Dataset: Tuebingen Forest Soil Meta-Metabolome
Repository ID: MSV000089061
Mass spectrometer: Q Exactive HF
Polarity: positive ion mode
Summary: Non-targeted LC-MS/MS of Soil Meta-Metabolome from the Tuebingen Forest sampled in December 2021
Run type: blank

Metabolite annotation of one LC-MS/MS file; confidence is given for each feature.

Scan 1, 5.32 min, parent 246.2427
246.2425:100[C14H32NO2+ (precursor)] 88.0761:16 106.0865:10 228.2325:8[C14H30NO+ (loss of H2O)] 70.0657:7 57.0705:6[C4H9+] 124.0869:6 102.0915:5 224.9274:3 225.0428:2
ID: Composition C14H32NO2+; not identified further. Confidence 1.00.

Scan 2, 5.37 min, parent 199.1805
74.0970:100[C4H12N+] 100.0761:25[C5H10NO+ (loss of C6H13N)] 128.9509:19 199.1810:19[C11H23N2O+ (precursor)] 146.9610:13 135.9456:9 125.0025:8 55.9350:8 106.9920:7 72.0449:6[C3H6NO+]
ID: Ion C11H23N2O+, likely [M+H]+ of C11H22N2O; structure open. Likely class: Organic carbonic acids and derivatives. Confidence 0.95.
Ranked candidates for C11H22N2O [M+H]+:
  3-cyclohexyl-1,1-diethylurea, CCN(CC)C(=O)NC1CCCCC1: 45%
  other: 55%

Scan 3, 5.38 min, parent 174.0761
57.0342:100[C3H5O+] 174.0763:52[C7H12NO4+ (precursor)] 148.0968:51 146.0813:42[C6H12NO3+ (loss of CO)] 104.0710:30[C4H10NO2+ (loss of C3H2O2)] 128.0707:23[C6H10NO2+ (loss of CH2O2)] 132.0808:21 158.0813:18 132.0655:16[C5H10NO3+ (loss of C2H2O)] 56.0501:15[C3H6N+]
ID: Composition C7H12NO4+; not identified further. Confidence 0.98.

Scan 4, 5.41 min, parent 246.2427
246.2425:100[C14H32NO2+ (precursor)] 88.0761:14 106.0866:11 228.2315:9 124.0868:8 70.0657:7 57.0706:7[C4H9+] 102.0915:5 224.9270:5 220.8134:4
ID: Composition C14H32NO2+; not identified further. Likely class: Fatty Acyls. Confidence 1.00.

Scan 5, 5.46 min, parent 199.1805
74.0970:100[C4H12N+] 100.0760:30[C5H10NO+ (loss of C6H13N)] 199.1806:25[C11H23N2O+ (precursor)] 128.9509:21 146.9609:14 125.0025:12 55.9352:10 135.9449:9 153.9560:9 106.9924:6
ID: Ion C11H23N2O+, likely [M+H]+ of C11H22N2O; structure open. Confidence 0.95.
Ranked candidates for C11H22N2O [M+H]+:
  3-cyclohexyl-1,1-diethylurea, CCN(CC)C(=O)NC1CCCCC1: 45%
  other: 55%

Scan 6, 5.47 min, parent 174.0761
57.0342:100[C3H5O+] 174.0763:50[C7H12NO4+ (precursor)] 148.0968:50 146.0812:42[C6H12NO3+ (loss of CO)] 104.0709:30[C4H10NO2+ (loss of C3H2O2)] 132.0808:23 128.0704:21[C6H10NO2+ (loss of CH2O2)] 158.0810:19 132.0654:18[C5H10NO3+ (loss of C2H2O)] 86.0607:14[C4H8NO+ (loss of C3H4O3)]
ID: Composition C7H12NO4+; not identified further. Confidence 0.98.

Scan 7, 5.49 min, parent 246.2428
246.2429:100[C14H32NO2+ (precursor)] 59.0498:33[C3H7O+] 124.0870:20 88.0759:15 106.0866:13 224.9276:12 57.0704:12[C4H9+] 228.2321:9[C14H30NO+ (loss of H2O)] 225.0431:8 222.1982:7
ID: Composition C14H32NO2+; not identified further. Confidence 1.00.

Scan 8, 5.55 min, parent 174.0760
57.0341:100[C3H5O+] 174.0761:57[C7H12NO4+ (precursor)] 148.0968:52 146.0810:47[C6H12NO3+ (loss of CO)] 104.0709:29[C4H10NO2+ (loss of C3H2O2)] 128.0706:27[C6H10NO2+ (loss of CH2O2)] 132.0807:26 158.0808:21 132.0657:15[C5H10NO3+ (loss of C2H2O)] 56.0501:14[C3H6N+]
ID: Composition C7H12NO4+; not identified further. Confidence 0.98.

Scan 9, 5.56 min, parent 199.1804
74.0970:100[C4H12N+] 100.0761:28[C5H10NO+ (loss of C6H13N)] 128.9508:20 199.1802:19[C11H23N2O+ (precursor)] 146.9610:12 125.0026:11 135.9452:9 83.0860:8[C6H11+] 55.9351:7 106.9921:7
ID: Ion C11H23N2O+, likely [M+H]+ of C11H22N2O; structure open. Likely class: Organic carbonic acids and derivatives. Confidence 0.95.
Ranked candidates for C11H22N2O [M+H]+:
  3-cyclohexyl-1,1-diethylurea, CCN(CC)C(=O)NC1CCCCC1: 45%
  other: 55%

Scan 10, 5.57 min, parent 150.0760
132.0655:100[C5H10NO3+ (loss of H2O)] 128.0193:60 104.0709:49[C4H10NO2+ (loss of CH2O2)] 57.0341:37[C3H5O+ (loss of C2H7NO3)] 100.0247:34 56.0501:31[C3H6N+ (loss of C2H6O4)] 122.0811:26[C4H12NO3+ (loss of CO)] 111.9685:23 86.0606:22[C4H8NO+ (loss of CH2O2 + H2O)] 116.9662:18
ID: Ion C5H12NO4+, likely [M+H]+ of C5H11NO4; structure open. Confidence 0.94.

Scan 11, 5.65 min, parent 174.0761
57.0342:100[C3H5O+] 148.0968:46 174.0761:43[C7H12NO4+ (precursor)] 146.0810:42[C6H12NO3+ (loss of CO)] 104.0708:28[C4H10NO2+ (loss of C3H2O2)] 132.0807:21 128.0708:21[C6H10NO2+ (loss of CH2O2)] 132.0656:18[C5H10NO3+ (loss of C2H2O)] 158.0813:17 56.0502:12[C3H6N+]
ID: Composition C7H12NO4+; not identified further. Confidence 0.98.

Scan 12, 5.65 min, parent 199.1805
74.0970:100[C4H12N+] 100.0759:27[C5H10NO+ (loss of C6H13N)] 199.1800:22[C11H23N2O+ (precursor)] 128.9508:18 146.9612:10 135.9448:8 125.0022:8 55.9350:8 194.9427:7 83.0858:7[C6H11+]
ID: Ion C11H23N2O+, likely [M+H]+ of C11H22N2O; structure open. Likely class: Organic carbonic acids and derivatives. Confidence 0.97.
Ranked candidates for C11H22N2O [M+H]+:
  3-cyclohexyl-1,1-diethylurea, CCN(CC)C(=O)NC1CCCCC1: 45%
  other: 55%

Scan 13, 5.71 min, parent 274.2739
274.2736:100[C16H36NO2+ (precursor)] 88.0761:13[C4H10NO+] 57.0704:12[C4H9+] 106.0864:11[C4H12NO2+] 259.9654:8 74.0965:7[C4H12N+] 107.0855:6[C8H11+] 224.2469:6 71.0858:6[C5H11+] 73.0287:6[C3H5O2+]
ID: Ion C16H36NO2+, likely [M+H]+ of C16H35NO2; structure open. Confidence 0.87.
Ranked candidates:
  Lauryldiethanolamine, CCCCCCCCCCCCN(CCO)CCO as [M+H]+: 43%
  Palmitic acid, CCCCCCCCCCCCCCCC(=O)O as [M+NH4]+: 10%
  other: 47%

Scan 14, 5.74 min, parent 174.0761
57.0342:100[C3H5O+] 174.0762:52[C7H12NO4+ (precursor)] 148.0967:50 146.0811:39[C6H12NO3+ (loss of CO)] 104.0710:28[C4H10NO2+ (loss of C3H2O2)] 158.0814:24 132.0809:23 128.0708:23[C6H10NO2+ (loss of CH2O2)] 132.0656:18[C5H10NO3+ (loss of C2H2O)] 151.9373:17
ID: Composition C7H12NO4+; not identified further. Confidence 0.98.

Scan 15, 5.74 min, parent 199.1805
74.0970:100[C4H12N+] 100.0761:30[C5H10NO+ (loss of C6H13N)] 128.9506:24 199.1802:23[C11H23N2O+ (precursor)] 146.9617:14 135.9449:12 55.9353:10 125.0029:9 83.0862:8[C6H11+] 72.0452:7[C3H6NO+]
ID: Ion C11H23N2O+, likely [M+H]+ of C11H22N2O; structure open. Confidence 0.96.
Ranked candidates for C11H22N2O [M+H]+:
  3-cyclohexyl-1,1-diethylurea, CCN(CC)C(=O)NC1CCCCC1: 45%
  other: 55%

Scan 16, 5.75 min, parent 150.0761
132.0656:100[C5H10NO3+ (loss of H2O)] 128.0194:61 104.0709:47[C4H10NO2+ (loss of CH2O2)] 57.0342:36[C3H5O+ (loss of C2H7NO3)] 56.0502:30[C3H6N+ (loss of C2H6O4)] 122.0813:28[C4H12NO3+ (loss of CO)] 100.0248:28 111.9686:24 86.0605:19[C4H8NO+ (loss of CH2O2 + H2O)] 82.0143:19
ID: Ion C5H12NO4+, likely [M+H]+ of C5H11NO4; structure open. Confidence 0.93.

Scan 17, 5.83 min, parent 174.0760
57.0342:100[C3H5O+] 174.0761:55[C7H12NO4+ (precursor)] 148.0968:47 146.0814:42[C6H12NO3+ (loss of CO)] 104.0710:34[C4H10NO2+ (loss of C3H2O2)] 128.0707:24[C6H10NO2+ (loss of CH2O2)] 132.0808:23 158.0809:20 132.0655:18[C5H10NO3+ (loss of C2H2O)] 56.0502:15[C3H6N+]
ID: Composition C7H12NO4+; not identified further. Confidence 0.98.

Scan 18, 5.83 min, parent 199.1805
74.0970:100[C4H12N+] 100.0760:28[C5H10NO+ (loss of C6H13N)] 128.9509:21 199.1802:20[C11H23N2O+ (precursor)] 146.9609:11 125.0022:10 135.9453:8 55.9351:8 72.0448:8[C3H6NO+] 83.0862:7[C6H11+]
ID: Ion C11H23N2O+, likely [M+H]+ of C11H22N2O; structure open. Confidence 0.96.
Ranked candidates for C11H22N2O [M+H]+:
  3-cyclohexyl-1,1-diethylurea, CCN(CC)C(=O)NC1CCCCC1: 45%
  other: 55%

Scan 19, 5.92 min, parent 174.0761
57.0342:100[C3H5O+] 174.0762:50[C7H12NO4+ (precursor)] 148.0968:47 146.0812:40[C6H12NO3+ (loss of CO)] 104.0710:31[C4H10NO2+ (loss of C3H2O2)] 132.0807:21 128.0706:20[C6H10NO2+ (loss of CH2O2)] 158.0812:19 56.0502:15[C3H6N+] 132.0660:14[C5H10NO3+ (loss of C2H2O)]
ID: Composition C7H12NO4+; not identified further. Confidence 0.98.

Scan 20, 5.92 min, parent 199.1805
74.0970:100[C4H12N+] 100.0760:28[C5H10NO+ (loss of C6H13N)] 199.1807:21[C11H23N2O+ (precursor)] 128.9508:18 125.0027:10 146.9611:9 83.0860:9[C6H11+] 72.0448:7[C3H6NO+] 135.9450:6 57.0341:6[C3H5O+]
ID: Ion C11H23N2O+, likely [M+H]+ of C11H22N2O; structure open. Likely class: Organic carbonic acids and derivatives. Confidence 0.96.
Ranked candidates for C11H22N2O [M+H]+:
  3-cyclohexyl-1,1-diethylurea, CCN(CC)C(=O)NC1CCCCC1: 45%
  other: 55%

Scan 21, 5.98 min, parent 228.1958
95.0860:100[C7H11+] 109.1016:57[C8H13+] 81.0705:49[C6H9+] 67.0549:41[C5H7+] 83.0861:38[C6H11+] 69.0703:30[C5H9+] 55.0549:27[C4H7+] 175.1478:27[C13H19+ (loss of 2 H2O + NH3)] 212.0655:25 97.1015:21[C7H13+]
ID: Composition C13H26NO2+; not identified further. Confidence 1.00.

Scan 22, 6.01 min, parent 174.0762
57.0342:100[C3H5O+] 174.0762:50[C7H12NO4+ (precursor)] 148.0968:47 146.0812:41[C6H12NO3+ (loss of CO)] 104.0710:30[C4H10NO2+ (loss of C3H2O2)] 128.0708:21[C6H10NO2+ (loss of CH2O2)] 132.0807:19 158.0815:16 132.0657:16[C5H10NO3+ (loss of C2H2O)] 56.0502:13[C3H6N+]
ID: Composition C7H12NO4+; not identified further. Confidence 0.98.

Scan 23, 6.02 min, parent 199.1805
74.0970:100[C4H12N+] 100.0760:29[C5H10NO+ (loss of C6H13N)] 199.1807:21[C11H23N2O+ (precursor)] 128.9508:18 146.9614:13 125.0026:9 106.9918:8 135.9451:8 55.9350:7 72.0447:7[C3H6NO+]
ID: Ion C11H23N2O+, likely [M+H]+ of C11H22N2O; structure open. Confidence 0.96.
Ranked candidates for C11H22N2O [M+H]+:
  3-cyclohexyl-1,1-diethylurea, CCN(CC)C(=O)NC1CCCCC1: 45%
  other: 55%

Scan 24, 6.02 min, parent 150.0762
132.0655:100[C5H10NO3+ (loss of H2O)] 128.0193:65 104.0709:51[C4H10NO2+ (loss of CH2O2)] 57.0342:34[C3H5O+ (loss of C2H7NO3)] 100.0247:32 56.0502:32[C3H6N+ (loss of C2H6O4)] 122.0813:24[C4H12NO3+ (loss of CO)] 111.9685:24 86.0604:20[C4H8NO+ (loss of CH2O2 + H2O)] 82.0142:19
ID: Ion C5H12NO4+, likely [M+H]+ of C5H11NO4; structure open. Confidence 0.94.

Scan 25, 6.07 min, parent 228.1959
95.0859:100[C7H11+] 109.1016:55[C8H13+] 81.0705:52[C6H9+] 83.0861:38[C6H11+] 67.0549:37[C5H7+] 175.1482:31[C13H19+ (loss of 2 H2O + NH3)] 69.0705:28[C5H9+] 55.0549:23[C4H7+] 97.1015:22[C7H13+] 133.1012:17[C10H13+ (loss of C3H13NO2)]
ID: Composition C13H26NO2+; not identified further. Likely class: Fatty Acyls. Confidence 1.00.

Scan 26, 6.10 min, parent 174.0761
57.0342:100[C3H5O+] 148.0968:54 174.0762:49[C7H12NO4+ (precursor)] 146.0812:44[C6H12NO3+ (loss of CO)] 104.0709:33[C4H10NO2+ (loss of C3H2O2)] 132.0806:24 128.0706:22[C6H10NO2+ (loss of CH2O2)] 158.0814:18 132.0657:18[C5H10NO3+ (loss of C2H2O)] 151.9374:14
ID: Composition C7H12NO4+; not identified further. Confidence 0.98.

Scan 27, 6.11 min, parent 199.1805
74.0970:100[C4H12N+] 100.0760:32[C5H10NO+ (loss of C6H13N)] 199.1805:25[C11H23N2O+ (precursor)] 128.9510:19 146.9610:13 125.0024:12 83.0861:10[C6H11+] 106.9924:10 72.0449:8[C3H6NO+] 135.9455:7
ID: Ion C11H23N2O+, likely [M+H]+ of C11H22N2O; structure open. Likely class: Organic carbonic acids and derivatives. Confidence 0.96.
Ranked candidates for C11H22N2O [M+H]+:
  3-cyclohexyl-1,1-diethylurea, CCN(CC)C(=O)NC1CCCCC1: 45%
  other: 55%

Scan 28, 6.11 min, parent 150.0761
132.0655:100[C5H10NO3+ (loss of H2O)] 128.0193:59 104.0709:42[C4H10NO2+ (loss of CH2O2)] 56.0501:33[C3H6N+ (loss of C2H6O4)] 100.0247:30 57.0341:29[C3H5O+ (loss of C2H7NO3)] 122.0814:29[C4H12NO3+ (loss of CO)] 111.9686:23 146.0297:20 86.0606:18[C4H8NO+ (loss of CH2O2 + H2O)]
ID: Ion C5H12NO4+, likely [M+H]+ of C5H11NO4; structure open. Confidence 0.94.

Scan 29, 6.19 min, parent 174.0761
57.0341:100[C3H5O+] 148.0968:53 174.0762:53[C7H12NO4+ (precursor)] 146.0810:40[C6H12NO3+ (loss of CO)] 104.0710:29[C4H10NO2+ (loss of C3H2O2)] 128.0708:25[C6H10NO2+ (loss of CH2O2)] 132.0807:24 158.0813:17 132.0655:16[C5H10NO3+ (loss of C2H2O)] 56.0501:14[C3H6N+]
ID: Composition C7H12NO4+; not identified further. Confidence 0.98.

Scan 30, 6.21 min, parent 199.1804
74.0970:100[C4H12N+] 100.0761:26[C5H10NO+ (loss of C6H13N)] 199.1804:22[C11H23N2O+ (precursor)] 128.9508:20 146.9620:11 125.0027:9 83.0860:6[C6H11+] 57.0341:6[C3H5O+] 106.9921:6 55.9350:5
ID: Ion C11H23N2O+, likely [M+H]+ of C11H22N2O; structure open. Likely class: Organic carbonic acids and derivatives. Confidence 0.96.
Ranked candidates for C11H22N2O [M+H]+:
  3-cyclohexyl-1,1-diethylurea, CCN(CC)C(=O)NC1CCCCC1: 45%
  other: 55%
